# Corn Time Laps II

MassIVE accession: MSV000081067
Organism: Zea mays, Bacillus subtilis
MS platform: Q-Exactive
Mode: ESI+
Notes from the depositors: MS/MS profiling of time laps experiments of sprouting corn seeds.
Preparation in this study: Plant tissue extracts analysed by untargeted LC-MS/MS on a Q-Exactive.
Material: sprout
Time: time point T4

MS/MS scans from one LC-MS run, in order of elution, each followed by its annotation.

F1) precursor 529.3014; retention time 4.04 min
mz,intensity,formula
349.2375,100,C21H33O4+
275.2002,92,C18H27O2+
257.1903,13,C18H25O+
293.2105,11,C18H29O3+
145.1011,10,C11H13+
133.1012,9,C10H13+
131.0855,5,C10H11+
159.1170,5,C12H15+
105.0698,5,C8H9+
173.1326,4,C13H17+
275.1717,4,
95.0853,4,C7H11+
81.0700,4,C6H9+
119.0861,4,
147.1170,4,
107.0859,3,
121.1011,3,
247.2055,3,
175.1116,3,
473.1857,3,
93.0696,3,
426.1983,3,
151.1127,2,
157.1011,2,
215.1430,2,
Result: Likely formula C27H44O10 ([M+H]+, ion C27H45O10+). Class: Fatty Acyls. Estimated probability 0.97.
Structure candidates for C27H44O10 [M+H]+, most likely first: 0.13 CCC=CCC1C(=O)C=CC1CCCCCCCC(=O)OCC(O)COC1OC(CO)C(O)C(O)C1O; 0.87 not listed

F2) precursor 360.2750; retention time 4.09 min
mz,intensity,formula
275.2001,100,C18H27O2+ (CH11NO3 lost)
173.1173,92,C9H17O3+
227.1642,66,C13H23O3+
121.1012,60,C9H13+
93.0699,59,C7H9+
107.0855,55,C8H11+
81.0700,49,C6H9+
79.0544,45,C6H7+
95.0856,37,C7H11+
109.1012,33,C8H13+
189.1126,31,C9H17O4+
133.1014,31,C10H13+
159.1169,31,C12H15+
195.1380,30,C12H19O2+
125.0962,29,C8H13O+
155.1064,28,C9H15O2+
153.1277,27,C10H17O+
135.1169,26,C10H15+
149.0960,20,C10H13O+
97.1010,19,C7H13+
149.1326,19,C11H17+
307.2264,18,C19H31O3+ (2 H2O + NH3 lost)
105.0700,18,C8H9+
177.1280,17,C12H17O+
147.1169,16,C11H15+
257.1890,16,C18H25O+
119.0856,16,C9H11+
209.1535,14,
91.0545,14,C7H7+
145.1015,13,C11H13+
131.0856,12,C10H11+
97.0651,11,C6H9O+
83.0857,6,C6H11+
135.0805,6,C9H11O+
123.1169,6,C9H15+
163.1118,5,C11H15O+
Result: Likely formula C19H34O5 ([M+NH4]+, ion C19H38NO5+). Estimated probability 0.92.

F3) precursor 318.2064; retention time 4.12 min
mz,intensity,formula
318.2064,100,precursor
300.1950,58,C19H26NO2+ (H2O lost)
136.0756,19,C8H10NO+
163.1120,7,C11H15O+
96.0807,7,C6H10N+
148.0757,6,C9H10NO+
90.8848,4,
120.0811,4,C8H10N+
250.2827,3,
112.0753,3,C6H10NO+
113.0591,3,C6H9O2+
124.9534,3,
Result: Ion formula C19H28NO3+; adduct and structure open. Class: Steroids and steroid derivatives. Estimated probability 0.99.

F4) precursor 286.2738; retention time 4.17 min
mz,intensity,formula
228.2323,100,C14H30NO+ (C3H6O lost)
286.2746,19,precursor
98.0965,5,C6H12N+
188.2006,5,C11H26NO+ (C6H10O lost)
135.0988,3,
Result: Likely formula C17H35NO2 ([M+H]+, ion C17H36NO2+). Estimated probability 0.97.

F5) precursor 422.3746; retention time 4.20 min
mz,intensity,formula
422.3743,100,precursor
405.3481,18,C25H45N2O2+ (NH3 lost)
351.3017,11,C21H39N2O2+ (C4H9N lost)
404.3636,7,C25H46N3O+ (H2O lost)
333.2907,6,C21H37N2O+ (C4H11NO lost)
112.1122,5,C7H14N+
334.2745,3,C21H36NO2+ (C4H12N2 lost)
84.0809,3,C5H10N+
377.2148,3,
347.3062,2,C22H39N2O+ (C3H9NO lost)
178.0854,1,C10H12NO2+
404.6597,1,
179.0887,1,
407.7050,1,
93.0698,1,
95.9944,1,
Result: Ion formula C25H48N3O2+; adduct and structure open. Estimated probability 1.00.
